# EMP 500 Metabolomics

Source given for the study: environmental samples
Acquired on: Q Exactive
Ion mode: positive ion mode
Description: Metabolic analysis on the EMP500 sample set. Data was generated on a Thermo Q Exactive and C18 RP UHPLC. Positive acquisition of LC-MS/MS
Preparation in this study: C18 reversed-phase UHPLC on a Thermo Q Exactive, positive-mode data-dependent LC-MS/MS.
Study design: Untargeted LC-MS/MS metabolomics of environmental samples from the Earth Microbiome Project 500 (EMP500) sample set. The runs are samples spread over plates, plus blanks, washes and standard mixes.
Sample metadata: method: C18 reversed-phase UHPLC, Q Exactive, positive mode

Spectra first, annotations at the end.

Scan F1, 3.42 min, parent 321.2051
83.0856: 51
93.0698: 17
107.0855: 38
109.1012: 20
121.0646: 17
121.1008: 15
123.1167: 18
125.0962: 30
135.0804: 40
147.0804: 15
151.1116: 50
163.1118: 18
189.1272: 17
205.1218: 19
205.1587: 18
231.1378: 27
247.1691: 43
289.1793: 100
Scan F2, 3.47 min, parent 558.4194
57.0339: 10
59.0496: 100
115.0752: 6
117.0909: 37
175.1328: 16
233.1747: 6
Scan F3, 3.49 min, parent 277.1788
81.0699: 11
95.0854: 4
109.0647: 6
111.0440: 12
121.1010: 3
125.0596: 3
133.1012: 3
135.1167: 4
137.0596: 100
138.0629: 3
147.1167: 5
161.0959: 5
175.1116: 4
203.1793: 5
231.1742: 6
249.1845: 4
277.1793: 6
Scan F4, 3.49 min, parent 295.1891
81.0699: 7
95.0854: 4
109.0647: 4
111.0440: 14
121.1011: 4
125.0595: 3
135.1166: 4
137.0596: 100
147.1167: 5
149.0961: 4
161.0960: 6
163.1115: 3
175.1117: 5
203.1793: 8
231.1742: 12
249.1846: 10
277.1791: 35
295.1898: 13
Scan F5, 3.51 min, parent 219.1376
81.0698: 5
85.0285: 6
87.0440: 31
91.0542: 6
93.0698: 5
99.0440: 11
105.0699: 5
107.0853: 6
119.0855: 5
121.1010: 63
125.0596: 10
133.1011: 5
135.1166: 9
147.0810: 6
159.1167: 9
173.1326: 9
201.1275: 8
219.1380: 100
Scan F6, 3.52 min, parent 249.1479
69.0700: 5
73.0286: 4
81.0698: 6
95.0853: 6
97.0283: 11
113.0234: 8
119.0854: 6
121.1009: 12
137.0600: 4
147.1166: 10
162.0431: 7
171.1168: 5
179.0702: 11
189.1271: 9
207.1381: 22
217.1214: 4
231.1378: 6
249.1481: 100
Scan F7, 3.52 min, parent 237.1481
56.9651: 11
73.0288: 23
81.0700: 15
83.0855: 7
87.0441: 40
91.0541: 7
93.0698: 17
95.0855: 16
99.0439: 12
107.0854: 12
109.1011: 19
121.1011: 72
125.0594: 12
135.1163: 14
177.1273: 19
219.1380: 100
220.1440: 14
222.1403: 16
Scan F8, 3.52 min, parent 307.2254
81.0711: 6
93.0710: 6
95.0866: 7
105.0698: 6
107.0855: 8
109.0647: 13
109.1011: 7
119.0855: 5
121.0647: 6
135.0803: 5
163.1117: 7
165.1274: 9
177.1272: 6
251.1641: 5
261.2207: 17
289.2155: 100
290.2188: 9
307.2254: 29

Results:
F1 (321.2051): C19H29O4+; most likely C19H28O4 as [M+H]+. No structure assigned.
Assigned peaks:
  m/z 83.0856 C6H11+
  m/z 93.0698 C7H9+
  m/z 107.0855 C8H11+
  m/z 109.1012 C8H13+
  m/z 121.0646 C8H9O+
  m/z 121.1008 C9H13+
  m/z 123.1167 C9H15+
  m/z 125.0962 C8H13O+
  m/z 135.0804 C9H11O+
  m/z 147.0804 C10H11O+
  m/z 151.1116 C10H15O+
  m/z 163.1118 C11H15O+
  m/z 189.1272 C13H17O+
  m/z 205.1218 C13H17O2+
  m/z 205.1587 C14H21O+
  m/z 231.1378 C15H19O2+ (loss of C4H10O2)
  m/z 247.1691 C16H23O2+ (loss of C3H6O2)
  m/z 289.1793 C18H25O3+ (loss of CH4O)
Candidates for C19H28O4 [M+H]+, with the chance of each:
  0.42 CCC1=CC(CC)(CC(C=CC(C)=O)CC)OC1=CC(=O)OC
  0.14 CCCC1=C(C)C(O)(C=CC(C)=CC(=O)OC)C(C)(C)CC1=O
  0.14 COC(=O)C1(C)CC(=O)C=C2C1CCC(C)C2(C)CCC(C)=O
  0.04 COC(=O)C1(C)CCC(O)C(C)=C1C=CC(C)=CCCC(C)=O
  0.26 not listed
F2 (558.4194): C27H56O10, seen as [M+NH4]+; assigned to PPG (9), CC(O)COC(C)COC(C)COC(C)COC(C)COC(C)COC(C)COC(C)COC(C)CO.
Assigned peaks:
  m/z 57.0339 C3H5O+
  m/z 59.0496 C3H7O+
  m/z 115.0752 C6H11O2+
  m/z 117.0909 C6H13O2+
  m/z 175.1328 C9H19O3+
  m/z 233.1747 C12H25O4+
Candidates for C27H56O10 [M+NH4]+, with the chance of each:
  0.97 PPG (9), CC(O)COC(C)COC(C)COC(C)COC(C)COC(C)COC(C)COC(C)COC(C)CO
  0.03 not listed
F3 (277.1788): Composition C17H25O3+; not identified further. Possibly an in-source product of F4.
Assigned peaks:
  m/z 81.0699 C6H9+
  m/z 109.0647 C7H9O+
  m/z 111.0440 C6H7O2+
  m/z 135.1167 C10H15+
  m/z 137.0596 C8H9O2+
  m/z 147.1167 C11H15+
  m/z 161.0959 C11H13O+
  m/z 175.1116 C12H15O+
  m/z 203.1793 C15H23+ (loss of C2H2O3)
  m/z 231.1742 C16H23O+ (loss of CH2O2)
  m/z 277.1793 C17H25O3+ (precursor)
F4 (295.1891): C17H27O4+; most likely C17H26O4 as [M+H]+. No structure assigned.
Assigned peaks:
  m/z 81.0699 C6H9+
  m/z 95.0854 C7H11+
  m/z 111.0440 C6H7O2+
  m/z 135.1166 C10H15+
  m/z 137.0596 C8H9O2+
  m/z 147.1167 C11H15+
  m/z 149.0961 C10H13O+
  m/z 161.0960 C11H13O+
  m/z 175.1117 C12H15O+
  m/z 203.1793 C15H23+ (loss of C2H4O4)
  m/z 231.1742 C16H23O+ (loss of CH2O2 + H2O)
  m/z 249.1846 C16H25O2+ (loss of CH2O2)
  m/z 277.1791 C17H25O3+ (loss of H2O)
  m/z 295.1898 C17H27O4+ (precursor)
F5 (219.1376): Composition C14H19O2+; not identified further. Co-elutes with F7, which gives this ion as a fragment: possibly formed in the source.
Assigned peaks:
  m/z 81.0698 C6H9+
  m/z 85.0285 C4H5O2+
  m/z 87.0440 C4H7O2+
  m/z 91.0542 C7H7+
  m/z 93.0698 C7H9+
  m/z 99.0440 C5H7O2+
  m/z 105.0699 C8H9+
  m/z 107.0853 C8H11+
  m/z 119.0855 C9H11+
  m/z 121.1010 C9H13+ (loss of C5H6O2)
  m/z 125.0596 C7H9O2+ (loss of C7H10)
  m/z 133.1011 C10H13+ (loss of C4H6O2)
  m/z 135.1166 C10H15+ (loss of C4H4O2)
  m/z 147.0810 C10H11O+ (loss of C4H8O)
  m/z 159.1167 C12H15+ (loss of C2H4O2)
  m/z 173.1326 C13H17+ (loss of CH2O2)
  m/z 201.1275 C14H17O+ (loss of H2O)
  m/z 219.1380 C14H19O2+ (precursor)
F6 (249.1479): Composition C15H21O3+; not identified further.
Assigned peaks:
  m/z 69.0700 C5H9+
  m/z 73.0286 C3H5O2+
  m/z 81.0698 C6H9+
  m/z 95.0853 C7H11+
  m/z 97.0283 C5H5O2+
  m/z 113.0234 C5H5O3+
  m/z 119.0854 C9H11+
  m/z 121.1009 C9H13+
  m/z 137.0600 C8H9O2+
  m/z 147.1166 C11H15+
  m/z 171.1168 C13H15+ (loss of C2H6O3)
  m/z 179.0702 C10H11O3+ (loss of C5H10)
  m/z 189.1271 C13H17O+ (loss of C2H4O2)
  m/z 207.1381 C13H19O2+ (loss of C2H2O)
  m/z 217.1214 C14H17O2+ (loss of CH4O)
  m/z 231.1378 C15H19O2+ (loss of H2O)
  m/z 249.1481 C15H21O3+ (precursor)
F7 (237.1481): Composition C14H21O3+; not identified further.
Assigned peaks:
  m/z 73.0288 C3H5O2+
  m/z 81.0700 C6H9+
  m/z 83.0855 C6H11+
  m/z 87.0441 C4H7O2+
  m/z 91.0541 C7H7+
  m/z 93.0698 C7H9+
  m/z 95.0855 C7H11+
  m/z 99.0439 C5H7O2+
  m/z 107.0854 C8H11+
  m/z 109.1011 C8H13+
  m/z 121.1011 C9H13+
  m/z 125.0594 C7H9O2+
  m/z 135.1163 C10H15+
  m/z 177.1273 C12H17O+ (loss of C2H4O2)
  m/z 219.1380 C14H19O2+ (loss of H2O)
F8 (307.2254): Composition C19H31O3+; not identified further.
Assigned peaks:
  m/z 105.0698 C8H9+
  m/z 107.0855 C8H11+
  m/z 109.0647 C7H9O+
  m/z 109.1011 C8H13+
  m/z 119.0855 C9H11+
  m/z 121.0647 C8H9O+
  m/z 135.0803 C9H11O+
  m/z 163.1117 C11H15O+
  m/z 165.1274 C11H17O+
  m/z 177.1272 C12H17O+
  m/z 251.1641 C15H23O3+ (loss of C4H8)
  m/z 261.2207 C18H29O+ (loss of CH2O2)
  m/z 289.2155 C19H29O2+ (loss of H2O)
  m/z 307.2254 C19H31O3+ (precursor)
